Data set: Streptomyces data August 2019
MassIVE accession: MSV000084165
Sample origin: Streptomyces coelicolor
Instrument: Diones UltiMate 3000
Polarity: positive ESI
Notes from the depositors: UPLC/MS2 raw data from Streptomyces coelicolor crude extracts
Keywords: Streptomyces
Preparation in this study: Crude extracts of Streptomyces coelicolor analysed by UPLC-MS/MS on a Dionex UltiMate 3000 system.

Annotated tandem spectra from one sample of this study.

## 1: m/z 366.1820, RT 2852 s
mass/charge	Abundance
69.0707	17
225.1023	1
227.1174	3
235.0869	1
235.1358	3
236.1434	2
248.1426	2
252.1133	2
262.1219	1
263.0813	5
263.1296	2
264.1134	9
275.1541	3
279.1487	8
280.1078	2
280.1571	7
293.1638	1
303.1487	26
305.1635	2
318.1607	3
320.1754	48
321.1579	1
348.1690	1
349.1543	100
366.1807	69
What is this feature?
Ion C21H24N3O3+, likely [M+H]+ of C21H23N3O3; structure open. Confidence 0.97.
Annotated peaks: 69.0707 C5H9+; 263.0813 C16H11N2O2+; 264.1134 C16H14N3O+; 279.1487 C18H19N2O+ loss of C3H5NO2; 303.1487 C20H19N2O+ loss of CH5NO2; 320.1754 C20H22N3O+ loss of CH2O2; 349.1543 C21H21N2O3+ loss of NH3; 366.1807 C21H24N3O3+ (precursor)

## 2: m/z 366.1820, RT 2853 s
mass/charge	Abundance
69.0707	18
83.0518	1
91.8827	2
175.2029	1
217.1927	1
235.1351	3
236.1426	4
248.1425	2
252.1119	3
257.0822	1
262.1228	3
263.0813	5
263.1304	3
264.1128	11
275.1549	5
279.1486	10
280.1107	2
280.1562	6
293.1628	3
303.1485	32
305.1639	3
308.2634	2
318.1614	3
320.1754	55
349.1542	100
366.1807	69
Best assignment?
Ion C21H24N3O3+, likely [M+H]+ of C21H23N3O3; structure open. Confidence 0.97.
Annotated peaks: 69.0707 C5H9+; 263.0813 C16H11N2O2+; 264.1128 C16H14N3O+; 275.1549 C19H19N2+ loss of C2H5NO3; 279.1486 C18H19N2O+ loss of C3H5NO2; 320.1754 C20H22N3O+ loss of CH2O2; 349.1542 C21H21N2O3+ loss of NH3; 366.1807 C21H24N3O3+ (precursor)

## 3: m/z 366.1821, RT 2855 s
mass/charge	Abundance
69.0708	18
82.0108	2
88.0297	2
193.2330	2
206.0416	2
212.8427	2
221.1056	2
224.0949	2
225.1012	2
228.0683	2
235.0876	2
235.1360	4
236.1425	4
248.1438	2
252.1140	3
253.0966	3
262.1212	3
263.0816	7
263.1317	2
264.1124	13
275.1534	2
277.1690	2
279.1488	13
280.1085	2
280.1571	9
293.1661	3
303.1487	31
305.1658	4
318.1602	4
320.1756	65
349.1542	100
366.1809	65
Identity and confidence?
Ion C21H24N3O3+, likely [M+H]+ of C21H23N3O3; structure open. Confidence 0.96.
Annotated peaks: 69.0708 C5H9+; 263.0816 C16H11N2O2+; 279.1488 C18H19N2O+ loss of C3H5NO2; 303.1487 C20H19N2O+ loss of CH5NO2; 318.1602 C20H20N3O+ loss of CH4O2; 320.1756 C20H22N3O+ loss of CH2O2; 349.1542 C21H21N2O3+ loss of NH3; 366.1809 C21H24N3O3+ (precursor)

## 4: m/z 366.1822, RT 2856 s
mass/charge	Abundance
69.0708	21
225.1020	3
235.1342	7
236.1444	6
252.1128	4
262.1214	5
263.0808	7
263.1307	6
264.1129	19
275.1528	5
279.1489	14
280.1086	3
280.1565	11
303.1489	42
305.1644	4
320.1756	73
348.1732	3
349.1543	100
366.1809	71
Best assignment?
Ion C21H24N3O3+, likely [M+H]+ of C21H23N3O3; structure open. Confidence 0.97.
Annotated peaks: 69.0708 C5H9+; 236.1444 C17H18N+; 264.1129 C16H14N3O+; 279.1489 C18H19N2O+ loss of C3H5NO2; 280.1565 C18H20N2O+•; 303.1489 C20H19N2O+ loss of CH5NO2; 320.1756 C20H22N3O+ loss of CH2O2; 349.1543 C21H21N2O3+ loss of NH3; 366.1809 C21H24N3O3+ (precursor)

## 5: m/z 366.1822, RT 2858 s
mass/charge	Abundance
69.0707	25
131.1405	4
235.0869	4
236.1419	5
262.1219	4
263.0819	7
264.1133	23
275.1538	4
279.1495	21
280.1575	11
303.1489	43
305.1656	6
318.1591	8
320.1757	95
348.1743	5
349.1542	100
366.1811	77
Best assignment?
Ion C21H24N3O3+, likely [M+H]+ of C21H23N3O3; structure open. Confidence 0.96.
Annotated peaks: 69.0707 C5H9+; 235.0869 C15H11N2O+; 263.0819 C16H11N2O2+; 264.1133 C16H14N3O+; 275.1538 C19H19N2+ loss of C2H5NO3; 279.1495 C18H19N2O+ loss of C3H5NO2; 280.1575 C18H20N2O+•; 303.1489 C20H19N2O+ loss of CH5NO2; 305.1656 C20H21N2O+ loss of CH3NO2; 320.1757 C20H22N3O+ loss of CH2O2; 349.1542 C21H21N2O3+ loss of NH3; 366.1811 C21H24N3O3+ (precursor)

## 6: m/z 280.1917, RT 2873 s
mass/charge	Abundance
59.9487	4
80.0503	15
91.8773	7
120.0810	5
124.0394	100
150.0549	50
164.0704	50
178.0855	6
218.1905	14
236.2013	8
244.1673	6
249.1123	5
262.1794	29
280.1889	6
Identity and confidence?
Ion C16H26NO3+, likely [M+H]+ of C16H25NO3; structure open. Confidence 0.71.
Annotated peaks: 80.0503 C5H6N+; 120.0810 C8H10N+; 124.0394 C6H6NO2+; 150.0549 C8H8NO2+; 164.0704 C9H10NO2+; 178.0855 C10H12NO2+; 218.1905 C15H24N+ loss of CH2O3; 236.2013 C15H26NO+ loss of CO2; 280.1889 C16H26NO3+ (precursor)

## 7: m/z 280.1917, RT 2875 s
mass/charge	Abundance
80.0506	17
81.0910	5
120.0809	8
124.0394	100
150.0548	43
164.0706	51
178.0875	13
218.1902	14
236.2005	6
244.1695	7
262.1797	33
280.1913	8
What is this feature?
Ion C16H26NO3+, likely [M+H]+ of C16H25NO3; structure open. Confidence 0.71.
Annotated peaks: 120.0809 C8H10N+; 124.0394 C6H6NO2+; 150.0548 C8H8NO2+; 164.0706 C9H10NO2+; 218.1902 C15H24N+ loss of CH2O3; 236.2005 C15H26NO+ loss of CO2; 244.1695 C16H22NO+ loss of 2 H2O; 262.1797 C16H24NO2+ loss of H2O; 280.1913 C16H26NO3+ (precursor)

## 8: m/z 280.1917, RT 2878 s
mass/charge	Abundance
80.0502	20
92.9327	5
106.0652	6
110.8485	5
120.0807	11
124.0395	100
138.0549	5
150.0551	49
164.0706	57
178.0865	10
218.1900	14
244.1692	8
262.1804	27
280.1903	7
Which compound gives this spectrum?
Ion C16H26NO3+, likely [M+H]+ of C16H25NO3; structure open. Confidence 0.71.
Annotated peaks: 80.0502 C5H6N+; 106.0652 C7H8N+; 120.0807 C8H10N+; 124.0395 C6H6NO2+; 138.0549 C7H8NO2+; 150.0551 C8H8NO2+; 164.0706 C9H10NO2+; 178.0865 C10H12NO2+; 218.1900 C15H24N+ loss of CH2O3; 244.1692 C16H22NO+ loss of 2 H2O; 262.1804 C16H24NO2+ loss of H2O; 280.1903 C16H26NO3+ (precursor)

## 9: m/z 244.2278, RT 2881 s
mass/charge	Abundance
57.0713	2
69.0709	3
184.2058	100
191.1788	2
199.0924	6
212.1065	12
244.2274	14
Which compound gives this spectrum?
Ion C14H30NO2+, likely [M+H]+ of C14H29NO2; structure open. Confidence 0.96.
Structure candidates for C14H29NO2 [M+H]+, most likely first: 3-aminotetradecanoic acid, CCCCCCCCCCCC(N)CC(=O)O 0.08; Clavaminol f, CCCCCCCCCC(OC(C)=O)C(C)N 0.03; not listed 0.89
Annotated peaks: 184.2058 C12H26N+ loss of C2H4O2; 244.2274 C14H30NO2+ (precursor)

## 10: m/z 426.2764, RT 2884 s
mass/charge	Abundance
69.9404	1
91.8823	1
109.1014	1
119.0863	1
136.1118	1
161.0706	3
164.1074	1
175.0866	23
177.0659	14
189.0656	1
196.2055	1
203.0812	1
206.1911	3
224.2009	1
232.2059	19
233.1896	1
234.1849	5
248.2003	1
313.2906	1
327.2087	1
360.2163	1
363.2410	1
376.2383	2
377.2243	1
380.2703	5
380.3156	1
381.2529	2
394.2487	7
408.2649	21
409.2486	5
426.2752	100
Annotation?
The ion is best explained as C25H36N3O3+.
Annotated peaks: 161.0706 C9H9N2O+; 175.0866 C10H11N2O+; 177.0659 C9H9N2O2+; 189.0656 C10H9N2O2+; 206.1911 C14H24N+; 224.2009 C14H26NO+; 232.2059 C16H26N+; 233.1896 C16H25O+; 234.1849 C15H24NO+; 376.2383 C24H30N3O+ loss of CH6O2; 380.2703 C24H34N3O+ loss of CH2O2; 394.2487 C24H32N3O2+ loss of CH4O; 408.2649 C25H34N3O2+ loss of H2O; 409.2486 C25H33N2O3+ loss of NH3; 426.2752 C25H36N3O3+ (precursor)

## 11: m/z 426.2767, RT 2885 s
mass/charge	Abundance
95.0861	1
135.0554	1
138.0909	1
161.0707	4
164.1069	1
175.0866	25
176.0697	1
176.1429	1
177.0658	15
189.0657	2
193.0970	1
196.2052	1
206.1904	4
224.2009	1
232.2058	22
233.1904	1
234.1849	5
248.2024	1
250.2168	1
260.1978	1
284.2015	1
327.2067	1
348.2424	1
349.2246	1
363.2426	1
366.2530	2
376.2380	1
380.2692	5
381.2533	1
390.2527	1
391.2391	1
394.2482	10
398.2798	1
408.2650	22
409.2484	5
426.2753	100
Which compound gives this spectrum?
The ion is best explained as C25H36N3O3+.
Annotated peaks: 135.0554 C7H7N2O+; 161.0707 C9H9N2O+; 175.0866 C10H11N2O+; 176.1429 C12H18N+; 177.0658 C9H9N2O2+; 189.0657 C10H9N2O2+; 196.2052 C13H26N+; 206.1904 C14H24N+; 224.2009 C14H26NO+; 232.2058 C16H26N+; 233.1904 C16H25O+; 234.1849 C15H24NO+; 250.2168 C16H28NO+; 376.2380 C24H30N3O+ loss of CH6O2; 380.2692 C24H34N3O+ loss of CH2O2; 381.2533 C24H33N2O2+ loss of CH3NO; 391.2391 C25H31N2O2+ loss of H2O + NH3; 394.2482 C24H32N3O2+ loss of CH4O; 408.2650 C25H34N3O2+ loss of H2O; 409.2484 C25H33N2O3+ loss of NH3; 426.2753 C25H36N3O3+ (precursor)

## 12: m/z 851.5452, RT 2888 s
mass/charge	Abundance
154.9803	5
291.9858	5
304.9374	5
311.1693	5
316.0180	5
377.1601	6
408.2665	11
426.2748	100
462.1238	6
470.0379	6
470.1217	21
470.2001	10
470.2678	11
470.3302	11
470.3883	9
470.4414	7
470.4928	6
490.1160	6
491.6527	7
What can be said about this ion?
Unknown.

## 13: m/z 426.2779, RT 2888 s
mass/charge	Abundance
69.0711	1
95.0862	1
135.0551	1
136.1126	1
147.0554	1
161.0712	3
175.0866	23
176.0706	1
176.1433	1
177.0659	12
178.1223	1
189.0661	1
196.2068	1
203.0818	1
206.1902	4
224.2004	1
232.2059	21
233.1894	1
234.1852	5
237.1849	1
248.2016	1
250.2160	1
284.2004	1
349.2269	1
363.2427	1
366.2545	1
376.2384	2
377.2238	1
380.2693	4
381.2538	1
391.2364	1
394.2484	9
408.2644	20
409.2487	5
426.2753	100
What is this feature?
No annotation.

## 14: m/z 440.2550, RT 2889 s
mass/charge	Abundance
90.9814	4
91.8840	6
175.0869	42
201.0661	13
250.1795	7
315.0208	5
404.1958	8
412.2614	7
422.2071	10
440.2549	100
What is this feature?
No annotation.

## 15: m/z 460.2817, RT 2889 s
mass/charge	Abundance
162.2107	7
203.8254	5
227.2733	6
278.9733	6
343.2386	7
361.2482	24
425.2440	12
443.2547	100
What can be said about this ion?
Tentative composition C25H38N3O5+. This ion alone may not settle the call. Confidence 0.67.
Annotated peaks: 343.2386 C21H31N2O2+; 361.2482 C21H33N2O3+ loss of C4H5NO2; 425.2440 C25H33N2O4+ loss of H2O + NH3; 443.2547 C25H35N2O5+ loss of NH3

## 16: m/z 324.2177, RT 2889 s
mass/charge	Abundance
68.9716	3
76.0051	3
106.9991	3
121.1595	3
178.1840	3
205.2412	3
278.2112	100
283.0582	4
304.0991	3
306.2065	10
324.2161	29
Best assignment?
Composition C18H30NO4+; not identified further. Confidence 0.99.
Structure candidates for C18H29NO4 [M+H]+, most likely first: JA-L-Ile, CCC=CCC1C(=O)CCC1CC(=O)NC(C(=O)O)C(C)CC 0.49; CCC=CCC1C(=O)CCC1CC(=O)NC(CC(C)C)C(=O)O 0.09; not listed 0.42
Annotated peaks: 278.2112 C17H28NO2+ loss of CH2O2; 306.2065 C18H28NO3+ loss of H2O; 324.2161 C18H30NO4+ (precursor)

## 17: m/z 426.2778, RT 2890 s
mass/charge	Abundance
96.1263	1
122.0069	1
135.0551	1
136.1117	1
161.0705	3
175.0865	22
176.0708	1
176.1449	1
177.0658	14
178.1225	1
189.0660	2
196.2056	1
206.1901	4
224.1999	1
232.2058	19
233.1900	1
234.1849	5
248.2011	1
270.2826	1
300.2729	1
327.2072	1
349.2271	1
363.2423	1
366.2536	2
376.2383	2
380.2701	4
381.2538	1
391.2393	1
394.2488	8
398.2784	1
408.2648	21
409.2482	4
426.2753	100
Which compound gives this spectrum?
No annotation.

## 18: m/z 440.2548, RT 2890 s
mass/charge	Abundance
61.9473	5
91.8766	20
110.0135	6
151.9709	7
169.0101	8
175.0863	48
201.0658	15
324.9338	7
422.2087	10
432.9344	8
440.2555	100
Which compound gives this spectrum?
Unknown.
